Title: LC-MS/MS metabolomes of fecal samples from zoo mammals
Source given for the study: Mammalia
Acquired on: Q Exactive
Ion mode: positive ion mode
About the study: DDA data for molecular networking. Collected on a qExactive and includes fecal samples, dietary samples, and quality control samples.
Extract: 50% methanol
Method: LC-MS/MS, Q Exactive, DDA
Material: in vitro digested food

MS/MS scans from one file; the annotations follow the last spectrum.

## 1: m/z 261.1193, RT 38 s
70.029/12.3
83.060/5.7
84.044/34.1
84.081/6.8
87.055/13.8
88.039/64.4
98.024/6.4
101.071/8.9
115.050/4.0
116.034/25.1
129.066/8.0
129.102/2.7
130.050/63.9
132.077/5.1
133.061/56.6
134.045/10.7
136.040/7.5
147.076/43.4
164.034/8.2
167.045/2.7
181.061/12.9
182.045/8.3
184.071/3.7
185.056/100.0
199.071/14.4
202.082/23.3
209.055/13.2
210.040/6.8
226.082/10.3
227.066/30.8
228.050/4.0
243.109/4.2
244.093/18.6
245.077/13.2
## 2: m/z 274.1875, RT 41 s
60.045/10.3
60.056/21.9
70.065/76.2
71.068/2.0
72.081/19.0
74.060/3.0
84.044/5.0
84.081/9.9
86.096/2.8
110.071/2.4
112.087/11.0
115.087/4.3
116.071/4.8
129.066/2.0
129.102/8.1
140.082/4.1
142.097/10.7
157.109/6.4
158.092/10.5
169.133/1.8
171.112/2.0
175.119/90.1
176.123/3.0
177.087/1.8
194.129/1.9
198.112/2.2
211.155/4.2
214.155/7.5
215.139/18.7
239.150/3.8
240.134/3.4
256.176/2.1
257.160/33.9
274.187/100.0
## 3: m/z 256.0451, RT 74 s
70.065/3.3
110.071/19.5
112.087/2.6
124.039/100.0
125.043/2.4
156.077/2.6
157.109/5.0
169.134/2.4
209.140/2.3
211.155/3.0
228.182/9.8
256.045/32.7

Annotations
1 (261.1193): The ion is C9H17N4O5+.
Peak formulas, by exact mass: 244.093 C9H14N3O5+; 243.109 C9H15N4O4+; 226.082 C9H12N3O4+; 202.082 C7H12N3O4+; 199.071 C8H11N2O4+; 185.056 C7H9N2O4+; 182.045 C8H8NO4+; 181.061 C8H9N2O3+; 164.034 C8H6NO3+; 147.076 C5H11N2O3+; 136.040 C7H6NO2+; 134.045 C4H8NO4+; 133.061 C4H9N2O3+; 132.077 C4H10N3O2+; 130.050 C5H8NO3+; 129.066 C5H9N2O2+; 116.034 C4H6NO3+; 115.050 C4H7N2O2+; 101.071 C4H9N2O+; 98.024 C4H4NO2+; 88.039 C3H6NO2+; 87.055 C3H7N2O+; 84.081 C5H10N+; 84.044 C4H6NO+; 83.060 C4H7N2+; 70.029 C3H4NO+
2 (274.1875): The ion is C11H24N5O3+. Estimated probability 1.00.
Peak formulas, by exact mass: 274.187 precursor; 257.160 C11H21N4O3+; 239.150 C11H19N4O2+; 215.139 C10H19N2O3+; 214.155 C10H20N3O2+; 211.155 C10H19N4O+; 175.119 C6H15N4O2+; 158.092 C6H12N3O2+; 157.109 C6H13N4O+; 142.097 C6H12N3O+; 140.082 C6H10N3O+; 129.102 C6H13N2O+; 116.071 C5H10NO2+; 115.087 C5H11N2O+; 112.087 C5H10N3+; 84.081 C5H10N+; 84.044 C4H6NO+; 72.081 C4H10N+; 70.065 C4H8N+; 60.045 C2H6NO+
3 (256.0451): The ion is C10H10NO7+.
Ranked candidates for C10H9NO7 [M+H]+: O=C(OC(C(=O)O)C(O)C(=O)O)c1cccnc1 (in silico): 0.08; 2,5,6-trihydroxy-2-pyridin-3-yl-1,3-dioxepane-4,7-dione, O=C1OC(O)(c2cccnc2)OC(=O)C(O)C1O: 0.05; O=C(OC(C(=O)O)C(O)C(=O)O)c1ccncc1 (in silico): 0.04; something else: 0.83
Peak formulas, by exact mass: 256.045 precursor; 124.039 C6H6NO2+
